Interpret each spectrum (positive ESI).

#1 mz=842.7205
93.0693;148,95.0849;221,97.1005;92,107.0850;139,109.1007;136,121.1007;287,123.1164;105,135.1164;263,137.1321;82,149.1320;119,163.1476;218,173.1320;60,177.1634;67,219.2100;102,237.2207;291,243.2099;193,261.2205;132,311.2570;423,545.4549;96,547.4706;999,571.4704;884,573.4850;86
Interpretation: Level 3: TG 50:5 | C53H92O6 | [M+NH4]+. RT 26.6 min.
Peaks:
- 93.0693 C7H9+
- 95.0849 C7H11+
- 97.1005 C7H13+
- 107.0850 C8H11+
- 109.1007 C8H13+
- 121.1007 C9H13+
- 123.1164 C9H15+
- 135.1164 C10H15+
- 137.1321 C10H17+
- 149.1320 C11H17+
- 163.1476 C12H19+
- 173.1320 C13H17+
- 177.1634 C13H21+
- 219.2100 C16H27+
- 237.2207 C16H29O+
- 243.2099 C18H27+
- 261.2205 C18H29O+
- 311.2570 C19H35O3+
- 545.4549 C35H61O4+
- 547.4706 C35H63O4+
- 571.4704 C37H63O4+
- 573.4850 C37H65O4+

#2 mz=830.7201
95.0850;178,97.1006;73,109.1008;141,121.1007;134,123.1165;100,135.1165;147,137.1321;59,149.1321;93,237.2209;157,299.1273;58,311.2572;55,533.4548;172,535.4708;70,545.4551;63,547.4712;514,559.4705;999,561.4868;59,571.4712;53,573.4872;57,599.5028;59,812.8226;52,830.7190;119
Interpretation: [M+NH4]+ of TG 49:4, C52H92O6 (rule-based lipid annotation). RT 26.6 min.
Peaks:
- 95.0850 C7H11+
- 97.1006 C7H13+
- 109.1008 C8H13+
- 121.1007 C9H13+
- 123.1165 C9H15+
- 135.1165 C10H15+
- 137.1321 C10H17+
- 149.1321 C11H17+
- 237.2209 C16H29O+
- 299.1273 C18H19O4+
- 311.2572 C19H35O3+
- 533.4548 C34H61O4+
- 535.4708 C34H63O4+
- 545.4551 C35H61O4+
- 547.4712 C35H63O4+
- 559.4705 C36H63O4+
- 561.4868 C36H65O4+
- 571.4712 C37H63O4+
- 573.4872 C37H65O4+
- 599.5028 C39H67O4+
- 830.7190 C52H96NO6+ precursor

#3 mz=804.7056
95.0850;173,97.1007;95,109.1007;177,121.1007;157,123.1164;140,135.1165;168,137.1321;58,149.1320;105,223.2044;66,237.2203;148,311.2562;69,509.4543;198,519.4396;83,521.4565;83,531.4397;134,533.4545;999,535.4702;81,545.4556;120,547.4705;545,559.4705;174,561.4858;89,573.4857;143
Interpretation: [M+NH4]+ of TG 47:3, C50H90O6 (rule-based lipid annotation). RT 26.7 min.
Peaks:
- 95.0850 C7H11+
- 97.1007 C7H13+
- 109.1007 C8H13+
- 121.1007 C9H13+
- 123.1164 C9H15+
- 135.1165 C10H15+
- 137.1321 C10H17+
- 149.1320 C11H17+
- 223.2044 C15H27O+
- 237.2203 C16H29O+
- 311.2562 C19H35O3+
- 509.4543 C32H61O4+
- 519.4396 C33H59O4+
- 521.4565 C33H61O4+
- 531.4397 C34H59O4+
- 533.4545 C34H61O4+
- 535.4702 C34H63O4+
- 545.4556 C35H61O4+
- 547.4705 C35H63O4+
- 559.4705 C36H63O4+
- 561.4858 C36H65O4+
- 573.4857 C37H65O4+

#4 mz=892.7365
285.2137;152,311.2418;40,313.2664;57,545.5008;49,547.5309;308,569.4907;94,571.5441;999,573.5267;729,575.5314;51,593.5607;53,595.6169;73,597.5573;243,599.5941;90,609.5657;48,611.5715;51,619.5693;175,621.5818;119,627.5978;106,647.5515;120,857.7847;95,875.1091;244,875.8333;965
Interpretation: The ion is C57H98NO6+. Likely class: Glycerolipids. RT 26.7 min.
Peaks:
- 569.4907 C38H65O3+
- 571.5441 C39H71O2+
- 573.5267 C41H67N+•
- 595.6169 C43H79+
- 597.5573 C41H73O2+
- 599.5941 C38H79O4+
- 619.5693 C43H73NO+•
- 621.5818 C40H77O4+

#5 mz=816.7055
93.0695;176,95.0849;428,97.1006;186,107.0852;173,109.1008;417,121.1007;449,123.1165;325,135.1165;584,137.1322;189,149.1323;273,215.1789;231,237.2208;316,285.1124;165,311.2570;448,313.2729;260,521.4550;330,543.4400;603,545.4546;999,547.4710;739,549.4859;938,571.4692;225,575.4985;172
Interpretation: triacylglycerol; TG 48:4; C51H90O6; [M+NH4]+. Sum composition; the individual chains are not resolved. RT 26.7 min.
Peaks:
- 93.0695 C7H9+
- 95.0849 C7H11+
- 97.1006 C7H13+
- 107.0852 C8H11+
- 109.1008 C8H13+
- 121.1007 C9H13+
- 123.1165 C9H15+
- 135.1165 C10H15+
- 137.1322 C10H17+
- 149.1323 C11H17+
- 215.1789 C16H23+
- 237.2208 C16H29O+
- 285.1124 C17H17O4+
- 311.2570 C19H35O3+
- 313.2729 C19H37O3+
- 521.4550 C33H61O4+
- 543.4400 C35H59O4+
- 545.4546 C35H61O4+
- 547.4710 C35H63O4+
- 549.4859 C35H65O4+
- 571.4692 C37H63O4+

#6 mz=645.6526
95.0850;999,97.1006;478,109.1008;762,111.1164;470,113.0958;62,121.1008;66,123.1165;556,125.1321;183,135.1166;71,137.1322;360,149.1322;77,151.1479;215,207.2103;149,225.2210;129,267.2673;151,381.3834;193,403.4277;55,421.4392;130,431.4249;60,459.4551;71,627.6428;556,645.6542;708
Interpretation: The ion is C44H85O2+. RT 26.7 min.
Peaks:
- 95.0850 C7H11+
- 97.1006 C7H13+
- 109.1008 C8H13+
- 111.1164 C8H15+
- 113.0958 C7H13O+
- 121.1008 C9H13+
- 123.1165 C9H15+
- 125.1321 C9H17+
- 135.1166 C10H15+
- 137.1322 C10H17+
- 149.1322 C11H17+
- 151.1479 C11H19+
- 207.2103 C15H27+
- 225.2210 C15H29O+
- 267.2673 C18H35O+
- 403.4277 C29H55+
- 421.4392 C29H57O+
- 431.4249 C30H55O+
- 459.4551 C32H59O+ (loss of C12H26O)
- 627.6428 C44H83O+ (loss of H2O)
- 645.6542 C44H85O2+ precursor

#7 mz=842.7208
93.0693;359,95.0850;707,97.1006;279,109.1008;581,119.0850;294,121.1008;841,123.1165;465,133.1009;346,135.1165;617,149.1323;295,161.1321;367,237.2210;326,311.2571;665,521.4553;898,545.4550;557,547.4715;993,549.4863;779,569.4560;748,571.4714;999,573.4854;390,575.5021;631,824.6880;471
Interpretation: [M+NH4]+ of TG 50:5, C53H92O6 (rule-based lipid annotation). RT 26.7 min.
Peaks:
- 93.0693 C7H9+
- 95.0850 C7H11+
- 97.1006 C7H13+
- 109.1008 C8H13+
- 119.0850 C9H11+
- 121.1008 C9H13+
- 123.1165 C9H15+
- 133.1009 C10H13+
- 135.1165 C10H15+
- 149.1323 C11H17+
- 161.1321 C12H17+
- 237.2210 C16H29O+
- 311.2571 C19H35O3+
- 521.4553 C33H61O4+
- 545.4550 C35H61O4+
- 547.4715 C35H63O4+
- 549.4863 C35H65O4+
- 569.4560 C37H61O4+
- 571.4714 C37H63O4+
- 573.4854 C37H65O4+
- 575.5021 C37H67O4+
- 824.6880 C53H92O6+•

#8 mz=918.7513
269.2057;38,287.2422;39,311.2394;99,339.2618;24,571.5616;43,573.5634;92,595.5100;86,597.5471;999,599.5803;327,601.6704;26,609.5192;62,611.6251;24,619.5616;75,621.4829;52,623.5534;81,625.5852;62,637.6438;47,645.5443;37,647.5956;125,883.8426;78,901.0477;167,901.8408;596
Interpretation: The ion is C59H100NO6+. Likely class: Glycerolipids. RT 26.8 min.
Peaks:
- 597.5471 C40H71NO2+•
- 619.5616 C40H75O4+
- 623.5534 C46H71+
- 647.5956 C42H79O4+

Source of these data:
Source given for the study: soil microbial community
Mass spectrometer: LTQ Orbitrap Velos Pro
Study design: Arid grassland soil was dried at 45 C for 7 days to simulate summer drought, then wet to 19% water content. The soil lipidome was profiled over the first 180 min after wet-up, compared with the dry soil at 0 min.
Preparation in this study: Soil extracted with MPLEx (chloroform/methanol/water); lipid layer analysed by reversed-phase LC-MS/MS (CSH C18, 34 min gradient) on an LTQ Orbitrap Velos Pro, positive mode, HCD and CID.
Sample: treatment: rewetting with water to 19% gravimetric water; material: arid grassland soil; time: 90 min after wet-up; method: LC-MS/MS positive mode, reversed-phase lipidomics
Project: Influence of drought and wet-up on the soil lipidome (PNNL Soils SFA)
